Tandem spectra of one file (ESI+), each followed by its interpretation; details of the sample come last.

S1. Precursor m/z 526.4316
m/z 71.0855 7 C5H11+; 85.1012 4 C6H13+; 87.0441 6 C4H7O2+; 89.0597 100; 133.0860 64; 177.1123 13; 221.1387 3; 239.1492 4 C10H23O6+; 283.1758 4 C12H27O7+; 327.2017 42 C14H31O8+ (loss of C13H29N).
Assignment: C27H60NO8+; most likely C27H56O8 as [M+NH4]+. No structure assigned. Class: Organooxygen compounds. (p = 0.99). Retention 652 s.
Structure candidates for C27H56O8 [M+NH4]+, most likely first: CCCCCCCCCCCCCOCCOCCOCCOCCOCCOCCOCCO: 19%; CCCCCCCCCCCC(C)OCCOCCOCCOCCOCCOCCOCCO (in silico): 10%; something else: 71%

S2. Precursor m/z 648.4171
m/z 87.0438 41 C4H7O2+; 89.0595 86 C4H9O2+; 101.0595 11 C5H9O2+; 103.0388 100 C4H7O3+; 103.0751 7 C5H11O2+; 117.0544 5 C5H9O3+; 131.0703 6 C6H11O3+; 133.0858 46; 147.0651 7 C6H11O4+; 177.1123 13 C8H17O4+.
Assignment: C29H62NO14+; most likely C29H58O14 as [M+NH4]+. No structure assigned. Class: Carboxylic acids and derivatives. (p = 0.99). Retention 440 s.
Structure candidates for C29H58O14 [M+NH4]+, most likely first: COCCOCCOCCOCCOCCOCCOCCOCCOCCOCCOCCOCC(=O)OC(C)(C)C: 18%; COC(=O)CCOCCOCCOCCOCCOCCOCCOCCOCCOCCOCCOCCOC(C)C: 10%; something else: 72%

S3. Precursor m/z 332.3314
m/z 91.0542 100 C7H7+; 240.2688 28 C16H34N+ (loss of C7H8); 332.3312 32 precursor.
Assignment: Benzyl-dimethyl-tetradecylammonium, CCCCCCCCCCCCCC[N+](C)(C)Cc1ccccc1 or a close isomer (C23H42N, [M]+). (p = 0.97). Retention 624 s.
Structure candidates for C23H42N [M]+, most likely first: Benzyl-dimethyl-tetradecylammonium, CCCCCCCCCCCCCC[N+](C)(C)Cc1ccccc1: 97%; something else: 3%

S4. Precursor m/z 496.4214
m/z 87.0439 2; 89.0596 100; 133.0859 59; 177.1122 13; 195.1227 5 C8H19O5+; 239.1490 5 C10H23O6+; 283.1753 68 C12H27O7+.
Assignment: C26H58NO7+; most likely C26H54O7 as [M+NH4]+. No structure assigned. (p = 0.92). Retention 682 s.
Structure candidates for C26H54O7 [M+NH4]+, most likely first: 3,6,9,12,15,18-Hexaoxadotriacontan-1-ol, CCCCCCCCCCCCCCOCCOCCOCCOCCOCCOCCO: 30%; CCCCCCCCCCCCC(C)OCCOCCOCCOCCOCCOCCO (in silico): 7%; something else: 63%

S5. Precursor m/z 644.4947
m/z 87.0439 16 C4H7O2+; 89.0595 100 C4H9O2+; 101.0595 7 C5H9O2+; 103.0752 8 C5H11O2+; 115.1116 14 C7H15O+; 117.0909 18 C6H13O2+; 133.0859 58; 173.1539 31 C10H21O2+; 177.1125 18 C8H17O4+; 459.2824 13.
Assignment: C32H70NO11+; most likely C32H66O11 as [M+NH4]+. No structure assigned. (p = 0.86). Retention 615 s.
Structure candidates for C32H66O11 [M+NH4]+, most likely first: CCCCCCCCCCCCOCCOCCOCCOCCOCCOCCOCCOCCOCCOCCO: 37%; CC(C)CC(C)CC(CC(C)C)OCCOCCOCCOCCOCCOCCOCCOCCOCCOCCO: 6%; CCCCCCCCCCC(C)OCCOCCOCCOCCOCCOCCOCCOCCOCCOCCO (in silico): 4%; something else: 53%

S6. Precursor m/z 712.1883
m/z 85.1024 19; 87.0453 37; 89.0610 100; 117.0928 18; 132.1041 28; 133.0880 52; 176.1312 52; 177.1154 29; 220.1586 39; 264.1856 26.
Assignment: Unknown. Retention 600 s.

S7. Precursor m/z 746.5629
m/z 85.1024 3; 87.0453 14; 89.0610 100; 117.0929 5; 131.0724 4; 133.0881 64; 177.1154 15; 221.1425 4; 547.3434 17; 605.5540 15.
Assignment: Not annotated. Retention 658 s.

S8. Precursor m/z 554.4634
m/z 75.0445 9 C3H7O2+; 87.0445 10 C4H7O2+; 89.0602 100; 101.0603 16 C5H9O2+; 119.0710 10 C5H11O3+; 133.0868 61; 177.1137 12; 239.1515 16 C13H21NO3+•; 313.1890 32; 425.3160 27.
Assignment: C29H64NO8+; most likely C29H60O8 as [M+NH4]+. No structure assigned. (p = 0.91). Retention 687 s.

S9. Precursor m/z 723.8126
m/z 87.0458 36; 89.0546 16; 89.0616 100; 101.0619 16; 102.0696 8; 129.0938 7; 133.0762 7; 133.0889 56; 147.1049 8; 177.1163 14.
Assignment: Unassigned. Retention 543 s.

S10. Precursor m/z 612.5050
m/z 87.0437 10 C4H7O2+; 89.0593 100; 131.0698 2; 133.0855 69; 177.1119 17; 221.1382 4; 283.1751 7 C12H27O7+; 327.2012 7 C14H31O8+; 371.2278 68 C16H35O9+; 612.5081 17 precursor.
Assignment: C32H70NO9+; most likely C32H66O9 as [M+NH4]+. No structure assigned. (p = 0.95). Retention 680 s.
Structure candidates for C32H66O9 [M+NH4]+, most likely first: CCCCCCCCCCCCCCCCOCCOCCOCCOCCOCCOCCOCCOCCO: 49%; CCCCCCCCCCCCCCC(C)OCCOCCOCCOCCOCCOCCOCCOCCO (in silico): 3%; something else: 48%

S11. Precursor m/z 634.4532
m/z 85.1010 9 C6H13+; 87.0438 20 C4H7O2+; 89.0595 100 C4H9O2+; 121.0646 19 C8H9O+; 133.0857 59; 147.0802 11 C10H11O+; 165.0909 12 C10H13O2+; 177.1120 13 C8H17O4+; 247.2057 30 C17H27O+; 291.2321 42 C19H31O2+.
Assignment: Putatively Nonoxynol-9 (C33H60O10, [M+NH4]+): CCCCCCCCCc1ccc(OCCOCCOCCOCCOCCOCCOCCOCCOCCO)cc1. Retention 637 s.

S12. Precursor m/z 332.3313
m/z 91.0542 100 C7H7+; 240.2688 39 C16H34N+ (loss of C7H8); 332.3314 53 precursor.
Assignment: Benzyl-dimethyl-tetradecylammonium, CCCCCCCCCCCCCC[N+](C)(C)Cc1ccccc1 or a close isomer (C23H42N, [M]+). Class: Benzene and substituted derivatives. (p = 0.97). Retention 584 s.
Structure candidates for C23H42N [M]+, most likely first: Benzyl-dimethyl-tetradecylammonium, CCCCCCCCCCCCCC[N+](C)(C)Cc1ccccc1: 97%; something else: 3%

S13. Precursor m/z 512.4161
m/z 87.0442 4; 89.0598 100 C4H9O2+; 105.0700 2; 117.0911 5 C6H13O2+; 133.0860 70; 177.1124 12 C8H17O4+; 221.1388 3; 239.1493 5 C10H23O6+; 283.1758 5 C12H27O7+; 327.2016 55 C14H31O8+ (loss of C12H27N).
Assignment: C26H58NO8+; most likely C26H54O8 as [M+NH4]+. No structure assigned. (p = 0.96). Retention 646 s.
Structure candidates for C26H54O8 [M+NH4]+, most likely first: Dodecylheptaglycol, CCCCCCCCCCCCOCCOCCOCCOCCOCCOCCOCCO: 30%; CCCCCCCCCCC(C)OCCOCCOCCOCCOCCOCCOCCO (in silico): 5%; something else: 65%

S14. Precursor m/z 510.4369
m/z 87.0437 3; 89.0594 92; 133.0856 59; 134.0891 3; 151.0964 2; 177.1120 14; 195.1226 6 C8H19O5+; 239.1490 5 C10H23O6+; 283.1757 100 C12H27O7+; 510.4367 11 precursor.
Assignment: C27H60NO7+; most likely C27H56O7 as [M+NH4]+. No structure assigned. (p = 0.96). Retention 666 s.
Structure candidates for C27H56O7 [M+NH4]+, most likely first: CCCCCCCCCCCCCCCOCCOCCOCCOCCOCCOCCO: 36%; CCCCCCCCCCCCCC(C)OCCOCCOCCOCCOCCOCCO (in silico): 7%; something else: 57%

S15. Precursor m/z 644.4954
m/z 87.0441 9 C4H7O2+; 89.0597 100 C4H9O2+; 105.0699 8 C8H9+; 133.0860 69; 177.1125 14 C8H17O4+; 221.1388 3; 315.1812 4 C16H27O6+; 415.2550 3; 419.2441 4; 459.2807 29 C20H43O11+ (loss of C12H27N).
Assignment: C32H70NO11+; most likely C32H66O11 as [M+NH4]+. No structure assigned. (p = 0.90). Retention 645 s.
Structure candidates for C32H66O11 [M+NH4]+, most likely first: CCCCCCCCCCCCOCCOCCOCCOCCOCCOCCOCCOCCOCCOCCO: 37%; CC(C)CC(C)CC(CC(C)C)OCCOCCOCCOCCOCCOCCOCCOCCOCCOCCO: 6%; CCCCCCCCCCC(C)OCCOCCOCCOCCOCCOCCOCCOCCOCCOCCO (in silico): 4%; something else: 53%

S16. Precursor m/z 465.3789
m/z 87.0437 2; 89.0594 100; 133.0856 48; 177.1120 9; 195.1228 3; 239.1490 4; 283.1757 18 C12H27O7+ (loss of C13H26).
Assignment: C25H53O7+; most likely C25H52O7 as [M+H]+. No structure assigned. (p = 0.99). Retention 670 s.
Structure candidates for C25H52O7 [M+H]+, most likely first: CCCCCCCCCCCCCOCCOCCOCCOCCOCCOCCO: 18%; CCCCCCCCCCCC(C)OCCOCCOCCOCCOCCOCCO (in silico): 9%; something else: 73%

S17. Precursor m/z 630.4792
m/z 87.0440 13 C4H7O2+; 89.0596 100 C4H9O2+; 103.0389 22 C4H7O3+; 117.0910 4; 131.0703 3; 133.0859 59; 177.1123 13 C8H17O4+; 221.1385 4; 415.2545 3; 459.2803 20 C20H43O11+ (loss of C11H25N).
Assignment: C31H68NO11+; most likely C31H64O11 as [M+NH4]+. No structure assigned. (p = 0.98). Retention 627 s.
Structure candidates for C31H64O11 [M+NH4]+, most likely first: CCCCCCCCCCCOCCOCCOCCOCCOCCOCCOCCOCCOCCOCCO: 13%; CCCCCCCCCC(C)OCCOCCOCCOCCOCCOCCOCCOCCOCCOCCO (in silico): 3%; something else: 84%

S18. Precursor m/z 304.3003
m/z 58.0652 38 C3H8N+; 91.0542 100 C7H7+; 212.2376 34 C14H30N+ (loss of C7H8); 304.3004 41 precursor.
Assignment: Benzododecinium, CCCCCCCCCCCC[N+](C)(C)Cc1ccccc1 or a close isomer (C21H38N, [M]+). Class: Benzene and substituted derivatives. (p = 0.97). Retention 561 s.
Structure candidates for C21H38N [M]+, most likely first: Benzododecinium, CCCCCCCCCCCC[N+](C)(C)Cc1ccccc1: 97%; something else: 3%

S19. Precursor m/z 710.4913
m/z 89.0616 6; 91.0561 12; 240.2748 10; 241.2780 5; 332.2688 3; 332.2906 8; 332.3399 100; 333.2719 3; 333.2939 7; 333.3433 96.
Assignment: Not annotated. Retention 585 s.

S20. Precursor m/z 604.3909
m/z 87.0438 43 C4H7O2+; 89.0594 83 C4H9O2+; 101.0594 11 C5H9O2+; 103.0387 100 C4H7O3+; 103.0750 6 C5H11O2+; 117.0543 7 C5H9O3+; 131.0701 5 C6H11O3+; 133.0857 45; 147.0649 7 C6H11O4+; 177.1122 13 C8H17O4+.
Assignment: C27H58NO13+; most likely C27H54O13 as [M+NH4]+. No structure assigned. (p = 0.97). Retention 436 s.
Structure candidates for C27H54O13 [M+NH4]+, most likely first: COCCOCCOCCOCCOCCOCCOCCOCCOCCOCCOCC(=O)OC(C)(C)C: 10%; something else: 90%

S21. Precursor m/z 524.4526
m/z 71.0852 2; 87.0438 6 C4H7O2+; 89.0594 85; 133.0856 50; 177.1120 12; 195.1225 6 C8H19O5+; 239.1489 6 C10H23O6+; 255.1436 3; 283.1754 100 C12H27O7+; 524.4519 12 precursor.
Assignment: C28H62NO7+; most likely C28H58O7 as [M+NH4]+. No structure assigned. (p = 0.94). Retention 682 s.
Structure candidates for C28H58O7 [M+NH4]+, most likely first: CCCCCCCCCCCCCCCCOCCOCCOCCOCCOCCOCCO: 45%; CCCCCCCCCCCCCCC(C)OCCOCCOCCOCCOCCOCCO (in silico): 4%; something else: 51%

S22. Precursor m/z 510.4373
m/z 71.0855 38 C5H11+; 75.0440 10 C3H7O2+; 89.0596 100; 101.0596 15 C5H9O2+; 119.0702 11 C5H11O3+; 133.0859 38; 177.1123 16; 195.1227 19 C8H19O5+; 269.1599 56 C11H25O7+; 381.2852 33 C19H41O7+ (loss of C8H19N).
Assignment: C27H60NO7+; most likely C27H56O7 as [M+NH4]+. No structure assigned. (p = 0.94). Retention 689 s.

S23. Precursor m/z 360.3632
m/z 91.0542 100 C7H7+; 268.3003 44 C18H38N+ (loss of C7H8); 360.3626 72 precursor.
Assignment: Cetalkonium, CCCCCCCCCCCCCCCC[N+](C)(C)Cc1ccccc1 or a close isomer (C25H46N, [M]+). Class: Benzene and substituted derivatives. (p = 0.97). Retention 603 s.
Structure candidates for C25H46N [M]+, most likely first: Cetalkonium, CCCCCCCCCCCCCCCC[N+](C)(C)Cc1ccccc1: 97%; something else: 3%

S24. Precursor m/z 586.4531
m/z 87.0440 12 C4H7O2+; 89.0597 100 C4H9O2+; 103.0389 36 C4H7O3+; 117.0910 3; 133.0860 64; 163.0967 3; 177.1123 13 C8H17O4+; 221.1389 3; 371.2285 4 C16H35O9+; 415.2544 26 C18H39O10+ (loss of C11H25N).
Assignment: C29H64NO10+; most likely C29H60O10 as [M+NH4]+. No structure assigned. (p = 0.95). Retention 628 s.
Structure candidates for C29H60O10 [M+NH4]+, most likely first: CCCCCCCCCCCOCCOCCOCCOCCOCCOCCOCCOCCOCCO: 17%; CCCCCCCCCC(C)OCCOCCOCCOCCOCCOCCOCCOCCOCCO (in silico): 5%; something else: 78%

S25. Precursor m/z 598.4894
m/z 75.0439 7 C3H7O2+; 87.0440 12 C4H7O2+; 89.0596 100; 101.0596 15 C5H9O2+; 119.0702 9 C5H11O3+; 133.0860 58; 177.1125 17; 283.1768 12; 357.2129 11 C15H33O9+; 469.3386 16 C23H49O9+ (loss of C8H19N).
Assignment: C31H68NO9+; most likely C31H64O9 as [M+NH4]+. No structure assigned. (p = 0.94). Retention 684 s.

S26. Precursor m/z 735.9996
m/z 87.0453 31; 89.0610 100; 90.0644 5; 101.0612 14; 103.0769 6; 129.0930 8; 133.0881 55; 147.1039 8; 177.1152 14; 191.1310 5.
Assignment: No annotation. Retention 511 s.

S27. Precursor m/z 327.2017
m/z 62.0599 25; 63.0633 3; 71.0601 4; 72.0443 3; 87.0440 4 C4H7O2+; 89.0596 100 C4H9O2+; 133.0860 29; 177.1118 3.
Assignment: C14H30O8, seen as [M+H]+; assigned to heptaethylene glycol, OCCOCCOCCOCCOCCOCCOCCO. (p = 0.97). Retention 666 s.
Structure candidates for C14H30O8 [M+H]+, most likely first: heptaethylene glycol, OCCOCCOCCOCCOCCOCCOCCO: 97%; something else: 3%

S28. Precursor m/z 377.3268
m/z 71.0853 4 C5H11+; 89.0594 100; 107.0700 3; 117.0697 2; 133.0858 34; 151.0964 6 C6H15O4+; 177.1124 4; 195.1228 30 C8H19O5+ (loss of C13H26).
Assignment: C21H45O5+; most likely C21H44O5 as [M+H]+. No structure assigned. (p = 0.98). Retention 671 s.
Structure candidates for C21H44O5 [M+H]+, most likely first: 2-[2-[2-(2-tridecoxyethoxy)ethoxy]ethoxy]ethanol, CCCCCCCCCCCCCOCCOCCOCCOCCO: 46%; 2-[2-[2-[2-(11-methyldodecoxy)ethoxy]ethoxy]ethoxy]ethanol, CC(C)CCCCCCCCCCOCCOCCOCCOCCO: 3%; something else: 51%

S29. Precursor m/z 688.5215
m/z 87.0440 11 C4H7O2+; 89.0596 100 C4H9O2+; 131.0703 4 C6H11O3+; 133.0859 63; 175.0969 2 C8H15O4+; 177.1123 14 C8H17O4+; 221.1388 3 C10H21O5+; 283.1761 2 C12H27O7+; 503.3062 23 C22H47O12+ (loss of C12H27N); 688.5209 3 precursor.
Assignment: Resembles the [M+NH4]+ spectrum of Polidocanol (CCCCCCCCCCCCOCCOCCOCCOCCOCCOCCOCCOCCOCCO, m/z 600.4681); the precursor differs by +C4H8O2. So [M+NH4]+ of C34H70O12. The link is tentative. Retention 689 s.

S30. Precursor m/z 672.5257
m/z 87.0439 10 C4H7O2+; 89.0595 100 C4H9O2+; 131.0702 3; 133.0858 65; 177.1121 16 C8H17O4+; 221.1384 3; 283.1753 5 C12H27O7+; 415.2537 3; 459.2793 26 C20H43O11+; 672.5188 3 precursor.
Assignment: C34H74NO11+; most likely C34H70O11 as [M+NH4]+. No structure assigned. (p = 0.93). Retention 677 s.
Structure candidates for C34H70O11 [M+NH4]+, most likely first: CCCCCCCCCCCCCCOCCOCCOCCOCCOCCOCCOCCOCCOCCOCCO: 28%; CCCCCCCCCCCCC(C)OCCOCCOCCOCCOCCOCCOCCOCCOCCOCCO (in silico): 5%; something else: 67%

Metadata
Source: Escherichia coli
Acquired on: Orbitrap ID-X
Study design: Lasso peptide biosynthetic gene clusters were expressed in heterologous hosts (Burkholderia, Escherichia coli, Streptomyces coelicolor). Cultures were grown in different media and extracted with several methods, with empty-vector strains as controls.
Extract: XAD resin
Method: Orbitrap ID-X LC-MS/MS
Dataset: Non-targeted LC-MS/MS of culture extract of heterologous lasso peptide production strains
